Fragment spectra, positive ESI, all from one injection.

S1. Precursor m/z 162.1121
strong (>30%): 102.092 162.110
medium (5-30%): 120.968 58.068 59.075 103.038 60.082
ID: The ion is C7H16NO3+. Confidence 1.00. It comes off at 22 s.
Assigned peaks: 102.092 C5H12NO+ loss of C2H4O2

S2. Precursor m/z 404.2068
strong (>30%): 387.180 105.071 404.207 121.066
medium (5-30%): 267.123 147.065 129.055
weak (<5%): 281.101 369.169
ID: C22H30NO6+; most likely C22H26O6 as [M+NH4]+. No structure assigned. Confidence 0.99. It comes off at 30 s.
Assigned peaks: 404.207 C22H30NO6+ precursor; 387.180 C22H27O6+ loss of NH3; 369.169 C22H25O5+ loss of H2O + NH3; 281.101 C14H17O6+ loss of C8H13N; 267.123 C14H19O5+ loss of C8H11NO; 147.065 C6H11O4+; 129.055 C6H9O3+; 121.066 C8H9O+
Ranked candidates for C22H26O6 [M+NH4]+: Cc1ccc(C2OC3COC(c4ccc(C)cc4)OC3C(C(O)CO)O2)cc1, p=47%; Cc1cccc(C2OC3COC(c4cccc(C)c4)OC3C(C(O)CO)O2)c1, p=6%; Cc1ccccc1C1OC2COC(c3ccccc3C)OC2C(C(O)CO)O1, p=5%; Cc1ccc(C2OCC(C3OC(c4ccc(C)cc4)OC3C(O)CO)O2)cc1, p=4%; none of these, p=38%

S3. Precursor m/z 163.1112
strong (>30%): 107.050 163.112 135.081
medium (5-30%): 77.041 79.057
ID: The ion is C11H15O+. Confidence 0.91. It comes off at 32 s.
Assigned peaks: 163.112 C11H15O+ precursor; 135.081 C9H11O+ loss of C2H4; 107.050 C7H7O+ loss of C4H8

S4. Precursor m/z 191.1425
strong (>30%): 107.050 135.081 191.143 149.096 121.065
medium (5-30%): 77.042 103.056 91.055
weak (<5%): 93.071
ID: The ion is C13H19O+. Confidence 1.00. It comes off at 45 s.
Assigned peaks: 191.143 C13H19O+ precursor; 149.096 C10H13O+ loss of C3H6; 135.081 C9H11O+ loss of C4H8; 121.065 C8H9O+ loss of C5H10; 107.050 C7H7O+ loss of C6H12; 93.071 C7H9+ loss of C6H10O; 91.055 C7H7+ loss of C6H12O

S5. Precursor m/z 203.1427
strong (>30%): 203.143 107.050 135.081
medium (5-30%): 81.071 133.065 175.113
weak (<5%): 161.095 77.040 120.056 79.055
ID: The ion is C14H19O+. Confidence 1.00. It comes off at 48 s.
Assigned peaks: 203.143 C14H19O+ precursor; 175.113 C12H15O+ loss of C2H4; 161.095 C11H13O+ loss of C3H6; 135.081 C9H11O+ loss of C5H8; 133.065 C9H9O+ loss of C5H10; 107.050 C7H7O+ loss of C7H12; 81.071 C6H9+ loss of C8H10O; 79.055 C6H7+ loss of C8H12O

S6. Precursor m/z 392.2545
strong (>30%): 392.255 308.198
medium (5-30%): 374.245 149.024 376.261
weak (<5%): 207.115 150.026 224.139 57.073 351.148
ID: C21H34N3O4+; most likely C21H33N3O4 as [M+H]+. No structure assigned. Class: Benzene and substituted derivatives. Confidence 0.94. It comes off at 49 s.
Assigned peaks: 392.255 C21H34N3O4+ precursor; 374.245 C21H32N3O3+ loss of H2O; 308.198 C16H26N3O3+ loss of C5H8O; 224.139 C11H18N3O2+ loss of C10H16O2; 149.024 C8H5O3+
Ranked candidates for C21H33N3O4 [M+H]+: CC(C)(C)C(=O)Nc1cc(NC(=O)C(C)(C)C)c(O)c(NC(=O)C(C)(C)C)c1 (in silico), p=12%; none of these, p=88%

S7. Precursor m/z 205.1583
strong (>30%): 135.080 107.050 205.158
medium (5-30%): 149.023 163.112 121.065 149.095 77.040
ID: The ion is C14H21O+. Confidence 1.00. It comes off at 53 s.
Assigned peaks: 205.158 C14H21O+ precursor; 163.112 C11H15O+ loss of C3H6; 149.095 C10H13O+ loss of C4H8; 135.080 C9H11O+ loss of C5H10; 121.065 C8H9O+ loss of C6H12; 107.050 C7H7O+ loss of C7H14

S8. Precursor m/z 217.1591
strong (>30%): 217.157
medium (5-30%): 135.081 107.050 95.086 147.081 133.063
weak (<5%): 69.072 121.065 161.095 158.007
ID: The ion is C15H21O+. Confidence 1.00. It comes off at 58 s.
Assigned peaks: 217.157 C15H21O+ precursor; 161.095 C11H13O+ loss of C4H8; 147.081 C10H11O+ loss of C5H10; 135.081 C9H11O+ loss of C6H10; 121.065 C8H9O+ loss of C7H12; 107.050 C7H7O+ loss of C8H14; 95.086 C7H11+ loss of C8H10O

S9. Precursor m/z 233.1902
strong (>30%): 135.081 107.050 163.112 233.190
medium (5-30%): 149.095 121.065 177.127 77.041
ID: The ion is C16H25O+. Confidence 0.99. It comes off at 71 s.
Assigned peaks: 233.190 C16H25O+ precursor; 177.127 C12H17O+ loss of C4H8; 163.112 C11H15O+ loss of C5H10; 149.095 C10H13O+ loss of C6H12; 135.081 C9H11O+ loss of C7H14; 121.065 C8H9O+ loss of C8H16; 107.050 C7H7O+ loss of C9H18

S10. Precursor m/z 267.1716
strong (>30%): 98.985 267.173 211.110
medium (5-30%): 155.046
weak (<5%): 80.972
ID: Tributyl phosphate, CCCCOP(=O)(OCCCC)OCCCC; C12H27O4P, [M+H]+. No standard was run. Confidence 0.92. It comes off at 71 s.
Assigned peaks: 267.173 C12H28O4P+ precursor; 211.110 C8H20O4P+ from *OP(=O)(OCCCC)OCCCC; 98.985 H4O4P+ loss of C12H24
Ranked candidates for C12H27O4P [M+H]+: Tributyl phosphate, CCCCOP(=O)(OCCCC)OCCCC, p=92%; none of these, p=8%

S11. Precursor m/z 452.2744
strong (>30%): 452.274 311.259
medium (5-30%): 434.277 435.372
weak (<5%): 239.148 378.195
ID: lysophosphatidylethanolamine; LPE 16:1; C21H42NO7P; [M+H]+. It comes off at 72 s.
Assigned peaks: 452.274 C21H43NO7P+ precursor; 311.259 C19H35O3+ loss of C2H8NO4P

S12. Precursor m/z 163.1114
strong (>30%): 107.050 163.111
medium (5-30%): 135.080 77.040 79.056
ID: The ion is C11H15O+. Confidence 1.00. It comes off at 76 s.
Assigned peaks: 163.111 C11H15O+ precursor; 135.080 C9H11O+ loss of C2H4; 107.050 C7H7O+ loss of C4H8

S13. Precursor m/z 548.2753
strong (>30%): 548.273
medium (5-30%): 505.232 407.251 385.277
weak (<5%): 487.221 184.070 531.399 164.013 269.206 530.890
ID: The ion is C27H44NNaO7P+. Confidence 0.98. It comes off at 78 s.
Assigned peaks: 548.273 C27H44NNaO7P+ precursor; 505.232 C25H39NaO7P+ loss of C2H5N; 487.221 C25H37NaO6P+ loss of C2H7NO

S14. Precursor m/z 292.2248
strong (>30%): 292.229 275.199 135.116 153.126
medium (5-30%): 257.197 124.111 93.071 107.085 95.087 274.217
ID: The ion is C18H30NO2+. Confidence 1.00. It comes off at 81 s.
Assigned peaks: 292.229 C18H30NO2+ precursor; 275.199 C18H27O2+ loss of NH3; 274.217 C18H28NO+ loss of H2O; 135.116 C10H15+ loss of C8H15NO2; 124.111 C8H14N+ loss of C10H16O2; 107.085 C8H11+ loss of C10H19NO2; 93.071 C7H9+ loss of C11H21NO2

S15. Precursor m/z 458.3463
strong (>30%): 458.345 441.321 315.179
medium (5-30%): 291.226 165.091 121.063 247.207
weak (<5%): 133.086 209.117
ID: C25H48NO6+; most likely C25H44O6 as [M+NH4]+. No structure assigned. Confidence 0.99. It comes off at 89 s.
Assigned peaks: 458.345 C25H48NO6+ precursor; 441.321 C25H45O6+ loss of NH3; 315.179 C16H27O6+ loss of C9H21N; 247.207 C17H27O+; 209.117 C12H17O3+; 165.091 C10H13O2+
Ranked candidates for C25H44O6 [M+NH4]+: CCCCCCC(C)(C)c1ccc(OCCOCCOCCOCCOCCO)cc1, p=50%; CCCCCCCCCc1ccc(OCCOCCOCCOCCOCCO)cc1, p=6%; CCC(C)CCC(CC)c1ccc(OCCOCCOCCOCCOCCO)cc1, p=4%; CCCCCC(C)(CC)c1ccc(OCCOCCOCCOCCOCCO)cc1, p=4%; none of these, p=36%

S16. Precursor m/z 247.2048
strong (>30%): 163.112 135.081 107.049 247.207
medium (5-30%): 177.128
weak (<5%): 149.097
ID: Best ion formula, uncertain: C17H27O+. Confidence 0.64. It comes off at 92 s.
Assigned peaks: 247.207 C17H27O+ precursor; 177.128 C12H17O+ loss of C5H10; 163.112 C11H15O+ loss of C6H12; 149.097 C10H13O+ loss of C7H14; 135.081 C9H11O+ loss of C8H16; 107.049 C7H7O+ loss of C10H20

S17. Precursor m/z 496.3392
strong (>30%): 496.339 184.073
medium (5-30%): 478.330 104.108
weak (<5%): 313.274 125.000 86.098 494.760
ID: [M+H]+ of LPC 16:0, C24H50NO7P (rule-based lipid annotation). It comes off at 95 s.
Assigned peaks: 496.339 C24H51NO7P+ precursor; 478.330 C24H49NO6P+ loss of H2O; 313.274 C19H37O3+ loss of C5H14NO4P; 184.073 C5H15NO4P+; 125.000 C2H6O4P+; 104.108 C5H14NO+

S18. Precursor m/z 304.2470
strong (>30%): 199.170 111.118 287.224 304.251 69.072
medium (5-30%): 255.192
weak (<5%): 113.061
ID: The ion is C16H34NO4+. Confidence 1.00. It comes off at 97 s.
Assigned peaks: 304.251 C16H34NO4+ precursor; 287.224 C16H31O4+ loss of NH3; 199.170 C12H23O2+ loss of C4H11NO2; 113.061 C6H9O2+ loss of C10H25NO2; 111.118 C8H15+ loss of C8H19NO4

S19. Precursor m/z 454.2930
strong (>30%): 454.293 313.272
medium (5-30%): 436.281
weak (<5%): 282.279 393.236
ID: [M+H]+ of LPE 16:0, C21H44NO7P (rule-based lipid annotation). The spectrum gives chain length, not branching or attachment site. It comes off at 105 s.
Assigned peaks: 454.293 C21H45NO7P+ precursor; 436.281 C21H43NO6P+ loss of H2O; 282.279 C18H36NO+ loss of C3H9O6P

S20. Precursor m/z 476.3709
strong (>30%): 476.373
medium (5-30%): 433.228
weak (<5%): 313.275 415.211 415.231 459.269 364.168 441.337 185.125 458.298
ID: Unassigned. It comes off at 105 s.

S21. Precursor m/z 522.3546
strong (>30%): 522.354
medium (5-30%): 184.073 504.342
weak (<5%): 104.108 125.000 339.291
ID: Lipid: LPC 18:1 (C26H52NO7P, [M+H]+). It comes off at 106 s.
Assigned peaks: 522.354 C26H53NO7P+ precursor; 504.342 C26H51NO6P+ loss of H2O; 339.291 C21H39O3+ loss of C5H14NO4P; 184.073 C5H15NO4P+; 125.000 C2H6O4P+; 104.108 C5H14NO+

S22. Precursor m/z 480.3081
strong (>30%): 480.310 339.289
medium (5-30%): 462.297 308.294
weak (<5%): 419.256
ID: LPE 18:1, C23H46NO7P, [M+H]+; lysophosphatidylethanolamine by its class-specific fragments. It comes off at 113 s.
Assigned peaks: 480.310 C23H47NO7P+ precursor; 462.297 C23H45NO6P+ loss of H2O; 419.256 C21H40O6P+ loss of C2H7NO; 339.289 C21H39O3+ loss of C2H8NO4P; 308.294 C20H38NO+ loss of C3H9O6P

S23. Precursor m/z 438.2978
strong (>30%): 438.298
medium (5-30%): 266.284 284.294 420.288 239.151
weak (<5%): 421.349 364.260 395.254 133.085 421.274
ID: [M+H]+ of C21H44NO6P. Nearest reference: LPE O-16:1; the fit is partial. Double-bond position and branching are not determined. It comes off at 125 s.
Assigned peaks: 438.298 C21H45NO6P+ precursor; 420.288 C21H43NO5P+ loss of H2O; 364.260 C18H39NO4P+ loss of C3H6O2; 284.294 C18H38NO+ loss of C3H7O5P; 266.284 C18H36N+ loss of C3H9O6P

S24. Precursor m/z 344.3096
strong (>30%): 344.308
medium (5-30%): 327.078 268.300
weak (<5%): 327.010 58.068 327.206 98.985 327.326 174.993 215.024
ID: Not annotated. It comes off at 128 s.

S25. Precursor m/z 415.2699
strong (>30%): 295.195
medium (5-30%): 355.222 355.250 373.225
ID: No annotation. It comes off at 138 s.

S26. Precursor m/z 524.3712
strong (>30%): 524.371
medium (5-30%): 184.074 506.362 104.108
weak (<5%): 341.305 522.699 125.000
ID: lysophosphatidylcholine; LPC 18:0; C26H54NO7P; [M+H]+. Branching and the place of the chain on the backbone are not determined. It comes off at 147 s.
Assigned peaks: 524.371 C26H55NO7P+ precursor; 506.362 C26H53NO6P+ loss of H2O; 341.305 C21H41O3+ loss of C5H14NO4P; 184.074 C5H15NO4P+; 125.000 C2H6O4P+; 104.108 C5H14NO+

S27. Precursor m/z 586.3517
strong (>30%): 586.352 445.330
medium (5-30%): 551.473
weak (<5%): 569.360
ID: phosphatidylethanolamine; PE 25:4; C30H52NO8P; [M+H]+. It comes off at 159 s.
Assigned peaks: 586.352 C30H53NO8P+ precursor; 445.330 C28H45O4+ loss of C2H8NO4P

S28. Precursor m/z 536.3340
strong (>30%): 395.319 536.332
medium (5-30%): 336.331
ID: The ion is C26H51NO8P+. Class: Glycerophospholipids. Confidence 0.95. It comes off at 165 s.
Assigned peaks: 536.332 C26H51NO8P+ precursor; 395.319 C24H43O4+ loss of C2H8NO4P

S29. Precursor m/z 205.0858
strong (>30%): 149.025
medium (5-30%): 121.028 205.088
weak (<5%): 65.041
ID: The ion is C12H13O3+. Class: Benzene and substituted derivatives. Confidence 1.00. It comes off at 166 s.
Assigned peaks: 205.088 C12H13O3+ precursor; 149.025 C8H5O3+ loss of C4H8; 121.028 C7H5O2+ loss of C5H8O

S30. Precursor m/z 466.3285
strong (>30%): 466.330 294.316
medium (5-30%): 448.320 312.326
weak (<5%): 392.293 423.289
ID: C23H49NO6P+; most likely C23H48NO6P as [M+H]+. No structure assigned. Confidence 0.98. It comes off at 169 s.
Assigned peaks: 466.330 C23H49NO6P+ precursor; 448.320 C23H47NO5P+ loss of H2O; 423.289 C21H44O6P+ loss of C2H5N; 392.293 C20H43NO4P+ loss of C3H6O2; 312.326 C20H42NO+ loss of C3H7O5P; 294.316 C20H40N+ loss of C3H9O6P

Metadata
Source: Mus musculus
Material: dorsal root ganglia
Time: 16 weeks of age
Treatment: high-fat diet plus streptozotocin
Strain: C57BL/6
Data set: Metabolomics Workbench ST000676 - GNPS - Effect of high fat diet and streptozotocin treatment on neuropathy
